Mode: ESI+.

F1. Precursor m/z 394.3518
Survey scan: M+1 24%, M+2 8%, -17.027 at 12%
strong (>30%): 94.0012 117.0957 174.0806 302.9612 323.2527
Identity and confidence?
No annotation. Elutes at 7.1 min. Collision energy 50.

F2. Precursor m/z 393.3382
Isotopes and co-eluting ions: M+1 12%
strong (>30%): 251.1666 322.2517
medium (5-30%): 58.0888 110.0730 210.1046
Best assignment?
No confident match or formula. Elutes at 7.1 min. Collision energy 50.

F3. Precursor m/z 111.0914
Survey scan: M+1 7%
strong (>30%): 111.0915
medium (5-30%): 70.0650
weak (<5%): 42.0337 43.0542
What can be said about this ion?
Ion formula C6H11N2+; adduct and structure open. Elutes at 7.1 min. Collision energy 50.
Annotated peaks: m/z 42.0337 C2H4N+ (loss of C4H7N) | m/z 43.0542 C3H7+ (loss of C3H4N2) | m/z 70.0650 C4H8N+ (loss of C2H3N) | m/z 111.0915 precursor

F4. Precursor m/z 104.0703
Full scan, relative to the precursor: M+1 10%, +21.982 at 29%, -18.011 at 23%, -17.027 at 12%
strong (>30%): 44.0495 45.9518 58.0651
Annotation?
Ion formula C4H10NO2+; adduct and structure open. Elutes at 7.1 min. Collision energy 50.
Annotated peaks: m/z 44.0495 C2H6N+ (loss of C2H4O2) | m/z 58.0651 C3H8N+ (loss of CH2O2)
Structure candidates for C4H9NO2 [M+H]+, most likely first: N-Ethylglycine, CCNCC(=O)O 0.25 | Dimethylglycine, CN(C)CC(=O)O 0.06 | Methyl L-alaninate, COC(=O)C(C)N 0.04 | not listed 0.65

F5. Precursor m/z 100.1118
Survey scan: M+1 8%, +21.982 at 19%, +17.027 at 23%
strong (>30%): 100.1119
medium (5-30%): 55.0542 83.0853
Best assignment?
Ion formula C6H14N+; adduct and structure open. Elutes at 7.1 min. Collision energy 50.
Annotated peaks: m/z 55.0542 C4H7+ (loss of C2H7N) | m/z 83.0853 C6H11+ (loss of NH3) | m/z 100.1119 precursor

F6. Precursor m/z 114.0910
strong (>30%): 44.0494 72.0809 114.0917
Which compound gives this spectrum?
Ion formula C6H12NO+; adduct and structure open. Elutes at 7.1 min. Collision energy 50.
Annotated peaks: m/z 44.0494 C2H6N+ (loss of C4H6O) | m/z 72.0809 C4H10N+ (loss of C2H2O) | m/z 114.0917 precursor

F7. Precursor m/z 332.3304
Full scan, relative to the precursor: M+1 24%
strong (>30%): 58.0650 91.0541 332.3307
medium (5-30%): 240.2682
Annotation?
Benzyl-dimethyl-tetradecylammonium, CCCCCCCCCCCCCC[N+](C)(C)Cc1ccccc1 or a close isomer (C23H42N, [M]+). Likely class: Benzene and substituted derivatives. Elutes at 7.2 min. Collision energy 50.
Annotated peaks: m/z 58.0650 C3H8N+ | m/z 91.0541 C7H7+ | m/z 240.2682 C16H34N+ (loss of C7H8) | m/z 332.3307 precursor
Structure candidates for C23H42N [M]+, most likely first: Benzyl-dimethyl-tetradecylammonium, CCCCCCCCCCCCCC[N+](C)(C)Cc1ccccc1 0.97 | not listed 0.03

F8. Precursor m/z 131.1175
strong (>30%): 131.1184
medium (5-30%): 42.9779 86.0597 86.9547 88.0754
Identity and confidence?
Ion formula C6H15N2O+; adduct and structure open. Elutes at 7.2 min. Collision energy 50.
Annotated peaks: m/z 86.0597 C4H8NO+ (loss of C2H7N) | m/z 88.0754 C4H10NO+ (loss of C2H5N) | m/z 131.1184 precursor

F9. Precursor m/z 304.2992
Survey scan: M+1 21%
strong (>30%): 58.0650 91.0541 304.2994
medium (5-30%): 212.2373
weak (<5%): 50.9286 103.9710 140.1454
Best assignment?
Benzododecinium, CCCCCCCCCCCC[N+](C)(C)Cc1ccccc1 or a close isomer (C21H38N, [M]+). Elutes at 7.2 min. Collision energy 50.
Annotated peaks: m/z 58.0650 C3H8N+ | m/z 91.0541 C7H7+ | m/z 212.2373 C14H30N+ (loss of C7H8) | m/z 304.2994 precursor
Structure candidates for C21H38N [M]+, most likely first: Benzododecinium, CCCCCCCCCCCC[N+](C)(C)Cc1ccccc1 0.97 | not listed 0.03

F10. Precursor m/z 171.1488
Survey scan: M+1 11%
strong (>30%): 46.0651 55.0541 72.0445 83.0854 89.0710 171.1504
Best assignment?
Best structure, with high confidence: 3-Cyclohexyl-1,1-dimethylurea, CN(C)C(=O)NC1CCCCC1 (C9H18N2O, [M+H]+). Elutes at 7.2 min. Collision energy 50.
Annotated peaks: m/z 46.0651 C2H8N+ (loss of C7H11NO) | m/z 55.0541 C4H7+ (loss of C5H12N2O) | m/z 72.0445 C3H6NO+ (loss of C6H13N) | m/z 83.0854 C6H11+ (loss of C3H8N2O) | m/z 89.0710 C3H9N2O+ (loss of C6H10) | m/z 171.1504 precursor
Structure candidates for C9H18N2O [M+H]+, most likely first: 3-Cyclohexyl-1,1-dimethylurea, CN(C)C(=O)NC1CCCCC1 0.92 | not listed 0.08

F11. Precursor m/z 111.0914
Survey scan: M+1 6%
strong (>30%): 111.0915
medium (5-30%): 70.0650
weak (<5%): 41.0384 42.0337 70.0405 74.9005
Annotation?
Ion formula C6H11N2+; adduct and structure open. Elutes at 7.2 min. Collision energy 50.
Annotated peaks: m/z 41.0384 C3H5+ (loss of C3H6N2) | m/z 42.0337 C2H4N+ (loss of C4H7N) | m/z 70.0650 C4H8N+ (loss of C2H3N) | m/z 111.0915 precursor

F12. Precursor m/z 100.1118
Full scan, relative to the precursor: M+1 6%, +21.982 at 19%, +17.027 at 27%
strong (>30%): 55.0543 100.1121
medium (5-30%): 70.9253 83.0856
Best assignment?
Ion formula C6H14N+; adduct and structure open. Elutes at 7.2 min. Collision energy 50.
Annotated peaks: m/z 55.0543 C4H7+ (loss of C2H7N) | m/z 83.0856 C6H11+ (loss of NH3) | m/z 100.1121 precursor

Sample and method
MS platform: Thermo Orbitrap Exploris 240
This injection: run type: blank
Data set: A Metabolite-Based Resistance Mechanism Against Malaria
